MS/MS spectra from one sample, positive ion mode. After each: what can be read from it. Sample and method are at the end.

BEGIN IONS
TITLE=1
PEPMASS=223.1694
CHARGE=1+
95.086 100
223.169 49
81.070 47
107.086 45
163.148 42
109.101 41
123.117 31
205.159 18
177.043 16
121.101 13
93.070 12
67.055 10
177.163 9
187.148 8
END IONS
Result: Composition C14H23O2+; not identified further. (p = 1.00). tR 147 s.
Peak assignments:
  67.055 = C5H7+ (C9H16O2 lost)
  81.070 = C6H9+ (C8H14O2 lost)
  93.070 = C7H9+ (C7H14O2 lost)
  95.086 = C7H11+ (C7H12O2 lost)
  107.086 = C8H11+ (C6H12O2 lost)
  109.101 = C8H13+ (C6H10O2 lost)
  121.101 = C9H13+ (C5H10O2 lost)
  123.117 = C9H15+ (C5H8O2 lost)
  163.148 = C12H19+ (C2H4O2 lost)
  177.163 = C13H21+ (CH2O2 lost)
  187.148 = C14H19+ (2 H2O lost)
  205.159 = C14H21O+ (H2O lost)
  223.169 = C14H23O2+ precursor

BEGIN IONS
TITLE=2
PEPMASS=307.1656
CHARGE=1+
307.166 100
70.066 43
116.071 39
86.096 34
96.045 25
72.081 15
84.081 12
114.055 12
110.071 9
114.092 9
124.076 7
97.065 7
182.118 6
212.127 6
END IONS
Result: Composition C16H23N2O4+; not identified further. Class: Carboxylic acids and derivatives. (p = 0.94). tR 127 s.
Peak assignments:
  70.066 = C4H8N+
  72.081 = C4H10N+
  84.081 = C5H10N+
  86.096 = C5H12N+
  96.045 = C5H6NO+
  97.065 = C6H9O+
  114.055 = C5H8NO2+ (C11H15NO2 lost)
  114.092 = C6H12NO+ (C10H11NO3 lost)
  116.071 = C5H10NO2+ (C11H13NO2 lost)
  124.076 = C7H10NO+ (C9H13NO3 lost)
  182.118 = C10H16NO2+ (C6H7NO2 lost)
  212.127 = C11H18NO3+ (C5H5NO lost)
  307.166 = C16H23N2O4+ precursor

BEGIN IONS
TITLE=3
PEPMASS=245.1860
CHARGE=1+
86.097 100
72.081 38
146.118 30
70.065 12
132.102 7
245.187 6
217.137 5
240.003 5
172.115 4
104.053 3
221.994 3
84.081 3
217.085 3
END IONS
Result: C12H25N2O3+; most likely C12H24N2O3 as [M+H]+. No structure assigned. Class: Carboxylic acids and derivatives. (p = 0.97). tR 152 s.
Peak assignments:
  70.065 = C4H8N+ (C8H17NO3 lost)
  72.081 = C4H10N+ (C8H15NO3 lost)
  86.097 = C5H12N+ (C7H13NO3 lost)
  132.102 = C6H14NO2+ (C6H11NO lost)
  146.118 = C7H16NO2+ (C5H9NO lost)
  245.187 = C12H25N2O3+ precursor

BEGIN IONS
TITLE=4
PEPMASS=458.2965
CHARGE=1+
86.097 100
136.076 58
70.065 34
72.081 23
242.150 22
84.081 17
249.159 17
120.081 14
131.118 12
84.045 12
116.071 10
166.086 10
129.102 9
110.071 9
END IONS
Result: C21H40N5O6+; most likely C21H39N5O6 as [M+H]+. No structure assigned. (p = 0.94). tR 150 s.
Peak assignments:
  70.065 = C4H8N+
  72.081 = C4H10N+
  84.045 = C4H6NO+
  84.081 = C5H10N+
  86.097 = C5H12N+
  110.071 = C5H8N3+
  116.071 = C5H10NO2+
  120.081 = C8H10N+
  129.102 = C6H13N2O+
  131.118 = C6H15N2O+
  136.076 = C8H10NO+
  166.086 = C9H12NO2+
  242.150 = C11H20N3O3+
  249.159 = C14H21N2O2+
Possible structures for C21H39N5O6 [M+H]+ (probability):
  CCC(C)C(N)C(=O)NC(CCC(N)=O)C(=O)NC(C(=O)NC(C(=O)O)C(C)C)C(C)C (in silico) (6%)
  CC(C)CC(N)C(=O)NC(CCC(N)=O)C(=O)NC(C(=O)NC(C(=O)O)C(C)C)C(C)C (in silico) (4%)
  not listed (90%)

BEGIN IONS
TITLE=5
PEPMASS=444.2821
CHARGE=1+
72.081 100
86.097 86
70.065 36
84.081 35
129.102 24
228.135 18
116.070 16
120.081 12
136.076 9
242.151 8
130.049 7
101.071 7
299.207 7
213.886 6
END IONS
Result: C20H38N5O6+; most likely C20H37N5O6 as [M+H]+. No structure assigned. (p = 0.95). tR 139 s.
Peak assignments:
  70.065 = C4H8N+
  72.081 = C4H10N+
  84.081 = C5H10N+
  86.097 = C5H12N+
  101.071 = C4H9N2O+
  116.070 = C5H10NO2+
  120.081 = C8H10N+
  129.102 = C6H13N2O+
  136.076 = C8H10NO+
  228.135 = C10H18N3O3+
  242.151 = C11H20N3O3+
  299.207 = C14H27N4O3+ (C6H11NO3 lost)

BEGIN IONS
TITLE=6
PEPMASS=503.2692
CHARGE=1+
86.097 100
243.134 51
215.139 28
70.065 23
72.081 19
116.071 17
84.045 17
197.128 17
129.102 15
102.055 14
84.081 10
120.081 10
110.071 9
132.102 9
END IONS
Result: C22H39N4O9+; most likely C22H38N4O9 as [M+H]+. No structure assigned. Class: Polypeptides. (p = 0.97). tR 145 s.
Peak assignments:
  70.065 = C4H8N+
  72.081 = C4H10N+
  84.045 = C4H6NO+
  84.081 = C5H10N+
  86.097 = C5H12N+
  102.055 = C4H8NO2+
  110.071 = C5H8N3+
  116.071 = C5H10NO2+
  120.081 = C8H10N+
  129.102 = C6H13N2O+
  132.102 = C6H14NO2+
  197.128 = C10H17N2O2+
  215.139 = C10H19N2O3+
  243.134 = C11H19N2O4+

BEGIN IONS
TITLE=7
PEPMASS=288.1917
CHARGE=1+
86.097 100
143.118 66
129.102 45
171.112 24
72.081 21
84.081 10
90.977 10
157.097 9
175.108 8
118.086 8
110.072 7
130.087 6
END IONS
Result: C13H26N3O4+; most likely C13H25N3O4 as [M+H]+. No structure assigned. (p = 0.99). tR 119 s.
Peak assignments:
  72.081 = C4H10N+
  84.081 = C5H10N+
  86.097 = C5H12N+
  110.072 = C5H8N3+ (C8H18O4 lost)
  118.086 = C5H12NO2+ (C8H14N2O2 lost)
  129.102 = C6H13N2O+ (C7H13NO3 lost)
  130.087 = C6H12NO2+ (C7H14N2O2 lost)
  143.118 = C7H15N2O+ (C6H11NO3 lost)
  157.097 = C7H13N2O2+ (C6H13NO2 lost)
  171.112 = C8H15N2O2+ (C5H11NO2 lost)
  175.108 = C7H15N2O3+ (C6H11NO lost)
Possible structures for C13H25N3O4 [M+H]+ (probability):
  Gly-Ile-Val, CCC(C)C(NC(=O)CN)C(=O)NC(C(=O)O)C(C)C (23%)
  Gly-Leu-Val, CC(C)CC(NC(=O)CN)C(=O)NC(C(=O)O)C(C)C (7%)
  not listed (70%)

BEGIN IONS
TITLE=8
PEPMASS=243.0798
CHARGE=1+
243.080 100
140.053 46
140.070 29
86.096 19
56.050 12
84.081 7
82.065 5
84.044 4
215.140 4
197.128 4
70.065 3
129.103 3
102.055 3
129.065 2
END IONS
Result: Best formula C10H14N2O3S as [M+H]+; not identified further. tR 126 s.
Peak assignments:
  56.050 = C3H6N+ (C7H9NO3S lost)
  70.065 = C4H8N+ (C6H7NO3S lost)
  82.065 = C5H8N+ (C5H7NO3S lost)
  84.044 = C4H6NO+ (C6H9NO2S lost)
  84.081 = C5H10N+ (C5H5NO3S lost)
  86.096 = C5H12N+ (C5H3NO3S lost)
  102.055 = C4H8NO2+ (C6H7NOS lost)
  129.065 = C5H9N2O2+ (C5H6OS lost)
  129.103 = C6H13N2O+ (C4H2O2S lost)
  140.053 = C7H10NS+ (C3H5NO3 lost)
  140.070 = C7H10NO2+ (C3H5NOS lost)
  243.080 = C10H15N2O3S+ precursor

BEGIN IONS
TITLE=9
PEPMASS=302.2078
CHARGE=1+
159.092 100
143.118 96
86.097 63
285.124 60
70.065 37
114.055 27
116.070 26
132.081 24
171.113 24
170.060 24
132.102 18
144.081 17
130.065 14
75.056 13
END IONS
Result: C14H28N3O4+; most likely C14H27N3O4 as [M+H]+. No structure assigned. (p = 0.91). tR 145 s.
Peak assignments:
  70.065 = C4H8N+
  75.056 = C2H7N2O+
  86.097 = C5H12N+
  114.055 = C5H8NO2+ (C9H20N2O2 lost)
  116.070 = C5H10NO2+ (C9H18N2O2 lost)
  130.065 = C9H8N+ (C5H20N2O4 lost)
  132.081 = C9H10N+ (C5H18N2O4 lost)
  132.102 = C6H14NO2+ (C8H14N2O2 lost)
  143.118 = C7H15N2O+ (C7H13NO3 lost)
  144.081 = C10H10N+ (C4H18N2O4 lost)
  159.092 = C10H11N2+ (C4H17NO4 lost)
  171.113 = C8H15N2O2+ (C6H13NO2 lost)

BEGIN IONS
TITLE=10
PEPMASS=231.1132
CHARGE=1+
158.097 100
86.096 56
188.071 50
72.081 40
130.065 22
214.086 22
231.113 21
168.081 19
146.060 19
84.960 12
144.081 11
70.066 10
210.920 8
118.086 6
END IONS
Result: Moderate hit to Tetrahydroharman-3-carboxylic acid, CC1NC(C(=O)O)Cc2c1[nH]c1ccccc21; C13H14N2O2 as [M+H]+. The formula is firmer than the structure. Class: Alkaloids and derivatives / Harmala alkaloids. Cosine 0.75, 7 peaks. tR 127 s.
Peak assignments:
  130.065 = C9H8N+ (C4H7NO2 lost)
  144.081 = C10H10N+ (C3H5NO2 lost)
  146.060 = C9H8NO+ (C4H7NO lost)
  158.097 = C11H12N+ (C2H3NO2 lost)
  168.081 = C12H10N+ (CH5NO2 lost)
  188.071 = C11H10NO2+ (C2H5N lost)
  214.086 = C13H12NO2+ (NH3 lost)
  231.113 = C13H15N2O2+ precursor

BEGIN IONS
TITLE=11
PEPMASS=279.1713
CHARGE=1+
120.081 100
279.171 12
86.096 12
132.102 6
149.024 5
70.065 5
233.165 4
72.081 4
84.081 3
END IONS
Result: Neutral formula C15H22N2O3 ([M+H]+); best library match H-Phe-Leu-OH, SMILES CC(C)CC(NC(=O)C(N)Cc1ccccc1)C(=O)O. The spectrum does not separate it from Phenylalanylisoleucine (CCC(C)C(NC(=O)C(N)Cc1ccccc1)C(=O)O). (Carboxylic acids and derivatives). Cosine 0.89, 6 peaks. tR 138 s.
Peak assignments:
  70.065 = C4H8N+
  72.081 = C4H10N+
  84.081 = C5H10N+ (C10H13NO3 lost)
  86.096 = C5H12N+ (C10H11NO3 lost)
  120.081 = C8H10N+ (C7H13NO3 lost)
  132.102 = C6H14NO2+ (C9H9NO lost)
  233.165 = C14H21N2O+ (CH2O2 lost)
  279.171 = C15H23N2O3+ precursor

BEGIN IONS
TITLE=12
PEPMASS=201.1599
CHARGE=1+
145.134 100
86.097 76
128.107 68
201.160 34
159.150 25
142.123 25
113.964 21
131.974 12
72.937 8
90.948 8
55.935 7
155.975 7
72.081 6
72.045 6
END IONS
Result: Level 3: C10H20N2O2 | [M+H]+ | CCC(=O)NCCCCCNC(C)=O or isomer. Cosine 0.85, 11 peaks. tR 72 s.
Peak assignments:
  72.045 = C3H6NO+ (C7H15NO lost)
  72.081 = C4H10N+ (C6H11NO2 lost)
  86.097 = C5H12N+ (C5H9NO2 lost)
  128.107 = C7H14NO+ (C3H7NO lost)
  142.123 = C8H16NO+ (C2H5NO lost)
  145.134 = C7H17N2O+ (C3H4O lost)
  159.150 = C8H19N2O+ (C2H2O lost)
  201.160 = C10H21N2O2+ precursor

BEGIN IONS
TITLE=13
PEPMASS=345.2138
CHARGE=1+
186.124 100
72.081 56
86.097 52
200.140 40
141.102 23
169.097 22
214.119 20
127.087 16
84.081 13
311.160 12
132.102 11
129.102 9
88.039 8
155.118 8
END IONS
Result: C15H29N4O5+; most likely C15H28N4O5 as [M+H]+. No structure assigned. (p = 0.97). tR 117 s.
Peak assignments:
  72.081 = C4H10N+
  84.081 = C5H10N+
  86.097 = C5H12N+
  88.039 = C3H6NO2+
  127.087 = C6H11N2O+
  129.102 = C6H13N2O+
  132.102 = C6H14NO2+
  141.102 = C7H13N2O+
  155.118 = C8H15N2O+ (C7H14N2O4 lost)
  169.097 = C8H13N2O2+ (C7H16N2O3 lost)
  186.124 = C8H16N3O2+ (C7H13NO3 lost)
  200.140 = C9H18N3O2+ (C6H11NO3 lost)
  214.119 = C9H16N3O3+ (C6H13NO2 lost)
Possible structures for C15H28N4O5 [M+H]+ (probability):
  Asn-Val-Ile, CCC(C)C(NC(=O)C(NC(=O)C(N)CC(N)=O)C(C)C)C(=O)O (11%)
  Asn-Val-Leu, CC(C)CC(NC(=O)C(NC(=O)C(N)CC(N)=O)C(C)C)C(=O)O (5%)
  not listed (84%)

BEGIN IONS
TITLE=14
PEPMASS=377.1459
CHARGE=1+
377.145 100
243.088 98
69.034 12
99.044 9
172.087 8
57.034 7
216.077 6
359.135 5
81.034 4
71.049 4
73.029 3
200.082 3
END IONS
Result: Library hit: Riboflavin; C17H20N4O6; [M+H]+; c1(C)cc2nc3c(=O)[nH]c(=O)nc-3n(CC(O)C(O)C(O)CO)c2cc1C. Regioisomers cannot be ruled out by MS2. Belongs to Pteridines and derivatives. tR 141 s.
Peak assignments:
  57.034 = C3H5O+
  69.034 = C4H5O+
  71.049 = C4H7O+
  73.029 = C3H5O2+
  81.034 = C5H5O+
  99.044 = C5H7O2+
  172.087 = C10H10N3+
  200.082 = C11H10N3O+ (C6H11NO5 lost)
  216.077 = C11H10N3O2+ (C6H11NO4 lost)
  243.088 = C12H11N4O2+ (*n1c2nc(=O)[nH]c(=O)c-2nc2cc(C)c(C)cc21)
  359.135 = C17H19N4O5+ (H2O lost)
  377.145 = C17H21N4O6+ precursor

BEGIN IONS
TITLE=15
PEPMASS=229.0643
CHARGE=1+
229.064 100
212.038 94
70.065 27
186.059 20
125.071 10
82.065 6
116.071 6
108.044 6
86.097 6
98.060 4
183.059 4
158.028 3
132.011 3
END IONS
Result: Composition C9H13N2O3S+; not identified further. Class: Carboxylic acids and derivatives. (p = 0.99). tR 110 s.
Peak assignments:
  70.065 = C4H8N+ (C5H5NO3S lost)
  82.065 = C5H8N+ (C4H5NO3S lost)
  108.044 = C6H6NO+ (C3H7NO2S lost)
  116.071 = C5H10NO2+ (C4H3NOS lost)
  125.071 = C6H9N2O+ (C3H4O2S lost)
  186.059 = C8H12NO2S+ (HNCO lost)
  212.038 = C9H10NO3S+ (NH3 lost)
  229.064 = C9H13N2O3S+ precursor

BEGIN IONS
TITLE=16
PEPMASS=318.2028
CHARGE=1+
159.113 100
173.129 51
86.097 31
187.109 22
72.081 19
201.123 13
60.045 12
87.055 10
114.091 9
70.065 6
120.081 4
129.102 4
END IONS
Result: C14H28N3O5+; most likely C14H27N3O5 as [M+H]+. No structure assigned. Class: Carboxylic acids and derivatives. (p = 0.96). tR 119 s.
Peak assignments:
  60.045 = C2H6NO+
  70.065 = C4H8N+
  72.081 = C4H10N+
  86.097 = C5H12N+
  87.055 = C3H7N2O+
  114.091 = C6H12NO+
  120.081 = C8H10N+ (C6H18N2O5 lost)
  129.102 = C6H13N2O+ (C8H15NO4 lost)
  159.113 = C7H15N2O2+ (C7H13NO3 lost)
  173.129 = C8H17N2O2+ (C6H11NO3 lost)
  187.109 = C8H15N2O3+ (C6H13NO2 lost)
  201.123 = C9H17N2O3+ (C5H11NO2 lost)
Possible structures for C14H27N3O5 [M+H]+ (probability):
  Ser-Val-Leu, CC(C)CC(NC(=O)C(NC(=O)C(N)CO)C(C)C)C(=O)O (14%)
  Ser-Val-Ile, CCC(C)C(NC(=O)C(NC(=O)C(N)CO)C(C)C)C(=O)O (12%)
  not listed (74%)

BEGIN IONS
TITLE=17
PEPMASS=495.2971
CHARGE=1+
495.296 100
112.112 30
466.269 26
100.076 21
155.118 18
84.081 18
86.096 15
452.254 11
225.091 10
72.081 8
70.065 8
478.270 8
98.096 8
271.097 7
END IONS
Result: C28H39N4O4+; most likely C28H38N4O4 as [M+H]+. No structure assigned. Class: Macrolactams. (p = 0.93). tR 140 s.
Peak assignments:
  70.065 = C4H8N+
  72.081 = C4H10N+
  84.081 = C5H10N+
  86.096 = C5H12N+
  98.096 = C6H12N+
  100.076 = C5H10NO+
  112.112 = C7H14N+
  155.118 = C8H15N2O+
  225.091 = C15H13O2+
  452.254 = C26H34N3O4+ (C2H5N lost)
  466.269 = C27H36N3O4+ (CH3N lost)
  478.270 = C28H36N3O4+ (NH3 lost)
  495.296 = C28H39N4O4+ precursor
Possible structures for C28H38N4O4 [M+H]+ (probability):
  O=C1CC2NCCCNCCCCN(CCCN1)C(=O)CCc1ccc(O)c(c1)Oc1ccc2cc1 (in silico) (17%)
  O=C1CC2NCCCNCCCCN(CCCN1)C(=O)C(Cc1ccc(O)cc1)c1cc2ccc1O (in silico) (3%)
  not listed (80%)

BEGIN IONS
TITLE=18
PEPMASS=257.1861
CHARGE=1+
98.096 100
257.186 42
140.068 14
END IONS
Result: C13H25N2O3+; most likely C13H24N2O3 as [M+H]+. No structure assigned. Class: Carboxylic acids and derivatives. (p = 0.95). tR 101 s.
Peak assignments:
  98.096 = C6H12N+ (C7H13NO3 lost)
  257.186 = C13H25N2O3+ precursor

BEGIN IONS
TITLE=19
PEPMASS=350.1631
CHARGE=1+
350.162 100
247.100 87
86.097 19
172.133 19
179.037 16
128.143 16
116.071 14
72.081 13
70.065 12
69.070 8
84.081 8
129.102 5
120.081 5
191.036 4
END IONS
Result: C18H25ClN3O2+; most likely C18H24ClN3O2 as [M+H]+. No structure assigned. Class: Quinolines and derivatives. (p = 0.96). tR 131 s.
Peak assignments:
  69.070 = C5H9+
  70.065 = C4H8N+
  72.081 = C4H10N+
  84.081 = C5H10N+
  86.097 = C5H12N+
  116.071 = C5H10NO2+
  120.081 = C8H10N+
  128.143 = C8H18N+
  129.102 = C6H13N2O+
  172.133 = C9H18NO2+ (C9H7ClN2 lost)
  179.037 = C9H8ClN2+ (C9H17NO2 lost)
  191.036 = C10H8ClN2+ (C8H17NO2 lost)
  247.100 = C14H16ClN2+ (C4H9NO2 lost)
  350.162 = C18H25ClN3O2+ precursor
Possible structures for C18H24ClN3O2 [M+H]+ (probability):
  CCN(CCCC(C)Nc1ccnc2cc(Cl)ccc12)CC(=O)O (in silico) (19%)
  not listed (81%)

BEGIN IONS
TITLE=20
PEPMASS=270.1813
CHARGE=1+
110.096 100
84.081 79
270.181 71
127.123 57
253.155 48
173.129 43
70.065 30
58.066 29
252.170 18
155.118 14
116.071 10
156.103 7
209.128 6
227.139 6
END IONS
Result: C13H24N3O3+; most likely C13H23N3O3 as [M+H]+. No structure assigned. (p = 0.99). tR 102 s.
Peak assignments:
  58.066 = C3H8N+
  70.065 = C4H8N+
  84.081 = C5H10N+ (C8H14N2O3 lost)
  110.096 = C7H12N+ (C6H12N2O3 lost)
  116.071 = C5H10NO2+ (C8H14N2O lost)
  127.123 = C7H15N2+ (C6H9NO3 lost)
  155.118 = C8H15N2O+ (C5H9NO2 lost)
  156.103 = C8H14NO2+ (C5H10N2O lost)
  173.129 = C8H17N2O2+ (C5H7NO lost)
  209.128 = C11H17N2O2+ (C2H7NO lost)
  227.139 = C11H19N2O3+ (C2H5N lost)
  252.170 = C13H22N3O2+ (H2O lost)
  253.155 = C13H21N2O3+ (NH3 lost)
  270.181 = C13H24N3O3+ precursor

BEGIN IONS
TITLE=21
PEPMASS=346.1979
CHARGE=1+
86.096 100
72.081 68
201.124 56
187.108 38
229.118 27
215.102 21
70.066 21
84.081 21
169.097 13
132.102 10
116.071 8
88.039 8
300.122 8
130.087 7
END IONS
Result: C15H28N3O6+; most likely C15H27N3O6 as [M+H]+. No structure assigned. Class: Polypeptides. (p = 0.96). tR 129 s.
Peak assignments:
  70.066 = C4H8N+
  72.081 = C4H10N+
  84.081 = C5H10N+
  86.096 = C5H12N+
  88.039 = C3H6NO2+
  116.071 = C5H10NO2+
  130.087 = C6H12NO2+
  132.102 = C6H14NO2+
  169.097 = C8H13N2O2+ (C7H15NO4 lost)
  187.108 = C8H15N2O3+ (C7H13NO3 lost)
  201.124 = C9H17N2O3+ (C6H11NO3 lost)
  215.102 = C9H15N2O4+ (C6H13NO2 lost)
  229.118 = C10H17N2O4+ (C5H11NO2 lost)
Possible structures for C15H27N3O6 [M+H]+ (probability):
  Ile-Asp-Val, CCC(C)C(N)C(=O)NC(CC(=O)O)C(=O)NC(C(=O)O)C(C)C (48%)
  Leu-Asp-Val, CC(C)CC(N)C(=O)NC(CC(=O)O)C(=O)NC(C(=O)O)C(C)C (17%)
  not listed (35%)

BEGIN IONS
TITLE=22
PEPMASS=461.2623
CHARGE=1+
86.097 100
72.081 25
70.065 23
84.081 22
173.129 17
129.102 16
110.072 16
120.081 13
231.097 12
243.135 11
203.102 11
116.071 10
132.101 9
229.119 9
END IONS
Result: C20H37N4O8+; most likely C20H36N4O8 as [M+H]+. No structure assigned. (p = 0.92). tR 138 s.
Peak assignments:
  70.065 = C4H8N+
  72.081 = C4H10N+
  84.081 = C5H10N+
  86.097 = C5H12N+
  110.072 = C5H8N3+
  116.071 = C5H10NO2+
  120.081 = C8H10N+
  129.102 = C6H13N2O+
  132.101 = C6H14NO2+
  173.129 = C8H17N2O2+
  203.102 = C8H15N2O4+
  229.119 = C10H17N2O4+
  231.097 = C9H15N2O5+
  243.135 = C11H19N2O4+

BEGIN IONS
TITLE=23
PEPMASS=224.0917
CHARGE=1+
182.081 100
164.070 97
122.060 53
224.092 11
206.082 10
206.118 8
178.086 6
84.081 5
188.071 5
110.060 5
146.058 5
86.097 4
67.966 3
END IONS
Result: C11H14NO4+; most likely C11H13NO4 as [M+H]+. No structure assigned. Class: Phenylpropanoic acids. (p = 0.97). tR 133 s.
Peak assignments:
  84.081 = C5H10N+ (C6H4O4 lost)
  110.060 = C6H8NO+ (C5H6O3 lost)
  122.060 = C7H8NO+ (C4H6O3 lost)
  164.070 = C9H10NO2+ (C2H4O2 lost)
  178.086 = C10H12NO2+ (CH2O2 lost)
  182.081 = C9H12NO3+ (C2H2O lost)
  188.071 = C11H10NO2+ (2 H2O lost)
  206.082 = C11H12NO3+ (H2O lost)
  224.092 = C11H14NO4+ precursor
Possible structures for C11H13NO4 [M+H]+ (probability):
  3-(3-acetamido-4-hydroxyphenyl)propanoic acid, CC(=O)Nc1cc(CCC(=O)O)ccc1O (26%)
  not listed (74%)

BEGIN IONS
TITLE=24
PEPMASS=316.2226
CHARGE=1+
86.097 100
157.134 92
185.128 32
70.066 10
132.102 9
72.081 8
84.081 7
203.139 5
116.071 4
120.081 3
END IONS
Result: C15H30N3O4+; most likely C15H29N3O4 as [M+H]+. No structure assigned. (p = 0.98). tR 149 s.
Peak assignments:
  70.066 = C4H8N+
  72.081 = C4H10N+
  84.081 = C5H10N+
  86.097 = C5H12N+
  116.071 = C5H10NO2+
  132.102 = C6H14NO2+ (C9H16N2O2 lost)
  157.134 = C8H17N2O+ (C7H13NO3 lost)
  185.128 = C9H17N2O2+ (C6H13NO2 lost)
  203.139 = C9H19N2O3+ (C6H11NO lost)
Possible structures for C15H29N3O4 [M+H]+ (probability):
  Ala-Ile-Ile, CCC(C)C(NC(=O)C(NC(=O)C(C)N)C(C)CC)C(=O)O (8%)
  Ala-Ile-Leu, CCC(C)C(NC(=O)C(C)N)C(=O)NC(CC(C)C)C(=O)O (6%)
  Ala-Leu-Ile, CCC(C)C(NC(=O)C(CC(C)C)NC(=O)C(C)N)C(=O)O (5%)
  Ala-Leu-Leu, CC(C)CC(NC(=O)C(CC(C)C)NC(=O)C(C)N)C(=O)O (3%)
  not listed (78%)

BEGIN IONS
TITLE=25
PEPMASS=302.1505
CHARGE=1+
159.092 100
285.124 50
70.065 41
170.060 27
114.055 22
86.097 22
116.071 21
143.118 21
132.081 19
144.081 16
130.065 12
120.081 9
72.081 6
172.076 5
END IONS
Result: Formula C16H19N3O3, ion [M+H]+. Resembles trp-pro (NC(Cc1c[nH]c2ccccc12)C(=O)N1CCCC1C(=O)O) but not peak for peak; possibly an isomer. Compound class: Organic acids and derivatives > Carboxylic acids and derivatives. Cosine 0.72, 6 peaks. tR 142 s.
Peak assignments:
  132.081 = C9H10N+ (C7H10N2O3 lost)
  144.081 = C10H10N+ (C6H10N2O3 lost)
  159.092 = C10H11N2+ (C6H9NO3 lost)
  170.060 = C11H8NO+ (C5H12N2O2 lost)
  285.124 = C16H17N2O3+ (NH3 lost)

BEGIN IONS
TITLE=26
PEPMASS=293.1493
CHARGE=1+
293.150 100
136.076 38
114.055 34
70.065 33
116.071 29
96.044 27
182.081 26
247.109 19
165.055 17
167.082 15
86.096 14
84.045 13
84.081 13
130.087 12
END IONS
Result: Ion formula probably C15H21N2O4+. Class: Carboxylic acids and derivatives. (p = 0.81). tR 65 s.
Peak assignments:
  70.065 = C4H8N+
  84.045 = C4H6NO+
  84.081 = C5H10N+
  86.096 = C5H12N+
  96.044 = C5H6NO+ (C10H15NO3 lost)
  114.055 = C5H8NO2+ (C10H13NO2 lost)
  116.071 = C5H10NO2+ (C10H11NO2 lost)
  130.087 = C6H12NO2+ (C9H9NO2 lost)
  136.076 = C8H10NO+ (C7H11NO3 lost)
  165.055 = C9H9O3+ (C6H12N2O lost)
  167.082 = C8H11N2O2+ (C7H10O2 lost)
  182.081 = C9H12NO3+ (C6H9NO lost)
  247.109 = C13H15N2O3+ (C2H6O lost)
  293.150 = C15H21N2O4+ precursor

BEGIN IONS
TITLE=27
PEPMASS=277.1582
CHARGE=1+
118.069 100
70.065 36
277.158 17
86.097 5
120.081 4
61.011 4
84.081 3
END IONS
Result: C12H25N2O3S+; most likely C12H24N2O3S as [M+H]+. No structure assigned. Class: Carboxylic acids and derivatives. (p = 1.00). tR 119 s.
Peak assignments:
  70.065 = C4H8N+
  86.097 = C5H12N+ (C7H13NO3S lost)
  118.069 = C5H12NS+ (C7H13NO3 lost)
  120.081 = C8H10N+ (C4H15NO3S lost)
  277.158 = C12H25N2O3S+ precursor

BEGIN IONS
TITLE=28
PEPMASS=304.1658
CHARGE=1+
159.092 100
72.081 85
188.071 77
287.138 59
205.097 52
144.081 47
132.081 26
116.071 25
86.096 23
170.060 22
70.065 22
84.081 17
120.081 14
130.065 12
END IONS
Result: Tentative: Val-trp (C16H21N3O3, [M+H]+), CC(C)C(N)C(=O)NC(Cc1c[nH]c2ccccc12)C(=O)O, or a close isomer. tR 133 s.
Peak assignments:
  70.065 = C4H8N+
  72.081 = C4H10N+
  84.081 = C5H10N+
  86.096 = C5H12N+
  116.071 = C5H10NO2+ (C11H12N2O lost)
  120.081 = C8H10N+ (C8H12N2O3 lost)
  130.065 = C9H8N+ (C7H14N2O3 lost)
  132.081 = C9H10N+ (C7H12N2O3 lost)
  144.081 = C10H10N+ (C6H12N2O3 lost)
  159.092 = C10H11N2+ (C6H11NO3 lost)
  170.060 = C11H8NO+ (C5H14N2O2 lost)
  188.071 = C11H10NO2+ (C5H12N2O lost)
  205.097 = C11H13N2O2+ (C5H9NO lost)
  287.138 = C16H19N2O3+ (NH3 lost)

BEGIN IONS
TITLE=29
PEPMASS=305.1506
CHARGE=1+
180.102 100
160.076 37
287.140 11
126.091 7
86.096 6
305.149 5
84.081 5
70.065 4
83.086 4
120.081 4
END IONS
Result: Composition C16H21N2O4+; not identified further. (p = 0.99). tR 153 s.
Peak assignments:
  84.081 = C5H10N+
  86.096 = C5H12N+
  126.091 = C7H12NO+ (C9H9NO3 lost)
  160.076 = C10H10NO+ (C6H11NO3 lost)
  180.102 = C10H14NO2+ (C6H7NO2 lost)
  287.140 = C16H19N2O3+ (H2O lost)
  305.149 = C16H21N2O4+ precursor

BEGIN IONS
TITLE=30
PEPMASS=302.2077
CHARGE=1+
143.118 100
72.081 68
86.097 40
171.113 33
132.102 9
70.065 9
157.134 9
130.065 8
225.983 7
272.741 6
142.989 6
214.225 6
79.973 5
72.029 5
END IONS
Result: C14H28N3O4+; most likely C14H27N3O4 as [M+H]+. No structure assigned. (p = 0.98). tR 118 s.
Peak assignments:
  70.065 = C4H8N+
  72.081 = C4H10N+
  86.097 = C5H12N+
  130.065 = C9H8N+ (C5H20N2O4 lost)
  132.102 = C6H14NO2+ (C8H14N2O2 lost)
  143.118 = C7H15N2O+ (C7H13NO3 lost)
  157.134 = C8H17N2O+ (C6H11NO3 lost)
  171.113 = C8H15N2O2+ (C6H13NO2 lost)
Possible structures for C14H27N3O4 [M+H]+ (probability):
  Ala-Val-Ile, CCC(C)C(NC(=O)C(NC(=O)C(C)N)C(C)C)C(=O)O (17%)
  Ala-Val-Leu, CC(C)CC(NC(=O)C(NC(=O)C(C)N)C(C)C)C(=O)O (12%)
  not listed (71%)

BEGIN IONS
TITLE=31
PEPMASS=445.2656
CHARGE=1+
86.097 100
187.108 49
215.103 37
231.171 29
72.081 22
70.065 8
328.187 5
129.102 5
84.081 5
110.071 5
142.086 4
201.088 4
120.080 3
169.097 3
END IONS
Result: C20H37N4O7+; most likely C20H36N4O7 as [M+H]+. No structure assigned. (p = 0.98). tR 152 s.
Peak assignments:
  70.065 = C4H8N+
  72.081 = C4H10N+
  84.081 = C5H10N+
  86.097 = C5H12N+
  110.071 = C5H8N3+
  129.102 = C6H13N2O+
  142.086 = C7H12NO2+
  187.108 = C8H15N2O3+
  215.103 = C9H15N2O4+
  231.171 = C11H23N2O3+
  328.187 = C15H26N3O5+ (C5H11NO2 lost)

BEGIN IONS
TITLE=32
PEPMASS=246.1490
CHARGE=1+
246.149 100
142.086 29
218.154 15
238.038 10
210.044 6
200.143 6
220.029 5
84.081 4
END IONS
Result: Composition C15H20NO2+; not identified further. (p = 0.97). tR 105 s.
Peak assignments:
  84.081 = C5H10N+ (C10H10O2 lost)
  142.086 = C7H12NO2+ (C8H8 lost)
  200.143 = C14H18N+ (CH2O2 lost)
  218.154 = C14H20NO+ (CO lost)
  246.149 = C15H20NO2+ precursor
Possible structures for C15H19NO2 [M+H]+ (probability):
  5-phenyl-3-piperidin-1-yloxolan-2-one, O=C1OC(c2ccccc2)CC1N1CCCCC1 (42%)
  7-benzyl-9-oxa-6-azaspiro[4.5]decan-10-one, O=C1OCC(Cc2ccccc2)NC12CCCC2 (7%)
  not listed (51%)

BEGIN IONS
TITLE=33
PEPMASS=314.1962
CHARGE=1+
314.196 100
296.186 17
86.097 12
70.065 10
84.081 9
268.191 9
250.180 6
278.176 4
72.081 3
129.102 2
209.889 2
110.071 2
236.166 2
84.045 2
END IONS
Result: Composition C16H28NO5+; not identified further. (p = 1.00). tR 122 s.
Peak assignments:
  70.065 = C4H8N+
  72.081 = C4H10N+
  84.045 = C4H6NO+
  84.081 = C5H10N+
  86.097 = C5H12N+
  250.180 = C15H24NO2+ (CH2O2 + H2O lost)
  268.191 = C15H26NO3+ (CH2O2 lost)
  278.176 = C16H24NO3+ (2 H2O lost)
  296.186 = C16H26NO4+ (H2O lost)
  314.196 = C16H28NO5+ precursor

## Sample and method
Species: Homo sapiens
Acquired on: Q Exactive
Study design: Pilot metabolomics of people with rheumatoid arthritis on a diet intervention. Feces, blood plasma and blood serum were sampled before (day -14), at start (day 0) and after (day +14) the diet.
Material: feces
Treatment: Rox diet
Clinical group: rheumatoid arthritis
Time: day 0 of diet
Data set: Pilot Data - Human Rheumatoid arthritis
Keywords: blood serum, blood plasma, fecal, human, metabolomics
